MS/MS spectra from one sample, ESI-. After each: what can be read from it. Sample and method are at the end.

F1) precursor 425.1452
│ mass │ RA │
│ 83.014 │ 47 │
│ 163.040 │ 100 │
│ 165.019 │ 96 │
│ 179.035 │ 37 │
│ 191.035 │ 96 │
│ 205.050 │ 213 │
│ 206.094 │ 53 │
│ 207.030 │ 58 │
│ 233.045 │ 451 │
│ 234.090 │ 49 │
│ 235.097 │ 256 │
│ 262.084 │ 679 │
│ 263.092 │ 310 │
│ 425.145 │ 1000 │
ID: Ion C20H25O10-, likely [M-H]- of C20H26O10; structure open. Confidence 0.99. Energy setting: 27.5.
Fragment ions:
  425.145 C20H25O10- precursor
  262.084 C14H14O5-•
  235.097 C13H15O4-
  233.045 C12H9O5-
  207.030 C10H7O5-
  205.050 C11H9O4-
  191.035 C10H7O4-
  179.035 C9H7O4-
  165.019 C8H5O4-
  163.040 C9H7O3-
  83.014 C4H3O2-

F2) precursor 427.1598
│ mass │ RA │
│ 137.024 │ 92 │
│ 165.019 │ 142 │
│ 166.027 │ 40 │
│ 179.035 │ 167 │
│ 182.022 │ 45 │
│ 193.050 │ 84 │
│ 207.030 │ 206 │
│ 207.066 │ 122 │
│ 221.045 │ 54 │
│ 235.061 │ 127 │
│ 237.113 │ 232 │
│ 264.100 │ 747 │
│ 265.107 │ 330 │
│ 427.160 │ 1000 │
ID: Ion C20H27O10-, likely [M-H]- of C20H28O10; structure open. Confidence 0.99. Energy setting: 27.5.
Fragment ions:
  427.160 C20H27O10- precursor
  264.100 C14H16O5-•
  237.113 C13H17O4-
  235.061 C12H11O5-
  221.045 C11H9O5-
  207.066 C11H11O4-
  207.030 C10H7O5-
  193.050 C10H9O4-
  179.035 C9H7O4-
  165.019 C8H5O4-
  137.024 C7H5O3-

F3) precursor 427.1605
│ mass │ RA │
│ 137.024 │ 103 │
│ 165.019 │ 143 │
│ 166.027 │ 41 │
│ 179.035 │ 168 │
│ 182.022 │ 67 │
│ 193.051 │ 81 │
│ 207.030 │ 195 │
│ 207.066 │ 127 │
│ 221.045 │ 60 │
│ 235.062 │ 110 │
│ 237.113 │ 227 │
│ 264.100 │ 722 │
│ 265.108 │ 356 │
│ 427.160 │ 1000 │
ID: Ion C20H27O10-, likely [M-H]- of C20H28O10; structure open. Confidence 0.99. Energy setting: 27.5.
Fragment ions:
  427.160 C20H27O10- precursor
  265.108 C14H17O5-
  264.100 C14H16O5-•
  237.113 C13H17O4-
  235.062 C12H11O5-
  221.045 C11H9O5-
  207.066 C11H11O4-
  207.030 C10H7O5-
  193.051 C10H9O4-
  179.035 C9H7O4-
  165.019 C8H5O4-
  137.024 C7H5O3-

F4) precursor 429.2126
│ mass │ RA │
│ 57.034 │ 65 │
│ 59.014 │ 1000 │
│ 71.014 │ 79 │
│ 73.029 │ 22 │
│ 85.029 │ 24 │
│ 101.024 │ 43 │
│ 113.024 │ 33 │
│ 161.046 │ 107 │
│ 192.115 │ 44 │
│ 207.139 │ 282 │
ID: Composition C21H33O9-; not identified further. Confidence 1.00. Energy setting: 27.5.
Fragment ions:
  207.139 C13H19O2-
  161.046 C6H9O5-
  101.024 C4H5O3-
  71.014 C3H3O2-
  59.014 C2H3O2-
  57.034 C3H5O-

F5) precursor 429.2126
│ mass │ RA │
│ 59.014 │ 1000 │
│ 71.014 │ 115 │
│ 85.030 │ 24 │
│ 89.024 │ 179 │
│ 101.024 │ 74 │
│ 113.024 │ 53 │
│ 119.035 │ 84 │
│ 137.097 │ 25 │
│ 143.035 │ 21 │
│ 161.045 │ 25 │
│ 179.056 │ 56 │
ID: Ion C21H33O9-, likely [M-H]- of C21H34O9; structure open. Confidence 0.74. Energy setting: 27.5.
Fragment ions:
  179.056 C6H11O6-
  119.035 C4H7O4-
  113.024 C5H5O3-
  101.024 C4H5O3-
  89.024 C3H5O3-
  71.014 C3H3O2-
  59.014 C2H3O2-

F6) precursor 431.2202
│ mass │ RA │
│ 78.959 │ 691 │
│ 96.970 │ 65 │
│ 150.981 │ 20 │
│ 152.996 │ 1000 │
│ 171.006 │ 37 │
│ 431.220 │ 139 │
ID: Lipid LPA 18:3 (C21H37O7P, [M-H]-); chains and positions are not fixed. Confidence 0.97. Energy setting: 27.5.
Fragment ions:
  431.220 C21H36O7P- precursor
  152.996 C3H6O5P-
  96.970 H2O4P-
  78.959 O3P-

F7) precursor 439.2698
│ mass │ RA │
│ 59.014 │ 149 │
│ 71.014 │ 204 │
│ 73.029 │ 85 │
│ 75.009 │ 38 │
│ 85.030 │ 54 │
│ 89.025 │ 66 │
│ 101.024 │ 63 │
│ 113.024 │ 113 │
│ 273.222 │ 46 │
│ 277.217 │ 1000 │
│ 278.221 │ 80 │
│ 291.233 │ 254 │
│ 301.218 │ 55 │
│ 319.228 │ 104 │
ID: Ion C24H39O7-, likely [M-H]- of C24H40O7; structure open. Confidence 0.98. Energy setting: 27.5.
Fragment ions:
  319.228 C20H31O3-
  301.218 C20H29O2-
  291.233 C19H31O2-
  277.217 C18H29O2-
  273.222 C19H29O-
  113.024 C5H5O3-
  101.024 C4H5O3-
  89.025 C3H5O3-
  85.030 C4H5O2-
  73.029 C3H5O2-
  71.014 C3H3O2-
  59.014 C2H3O2-

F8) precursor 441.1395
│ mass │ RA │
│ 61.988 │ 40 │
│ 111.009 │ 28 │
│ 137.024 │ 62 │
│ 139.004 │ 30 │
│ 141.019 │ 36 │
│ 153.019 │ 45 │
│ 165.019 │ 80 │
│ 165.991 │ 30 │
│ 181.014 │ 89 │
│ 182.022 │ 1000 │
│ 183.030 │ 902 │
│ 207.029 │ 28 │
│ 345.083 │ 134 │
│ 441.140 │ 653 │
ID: Ion C20H25O11-, likely [M-H]- of C20H26O11; structure open. Confidence 0.98. Energy setting: 27.5.
Fragment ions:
  441.140 C20H25O11- precursor
  345.083 C14H17O10- (loss of C6H8O)
  183.030 C8H7O5-
  182.022 C8H6O5-•
  181.014 C8H5O5-
  165.019 C8H5O4-
  153.019 C7H5O4-
  137.024 C7H5O3-

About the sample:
Organism listed for the study: Pleuropterus multiflorus
Instrument: Q Exactive
Project: Reference metabolome of Pleuropterus multiflorus, several tissues, redundant spectra removed
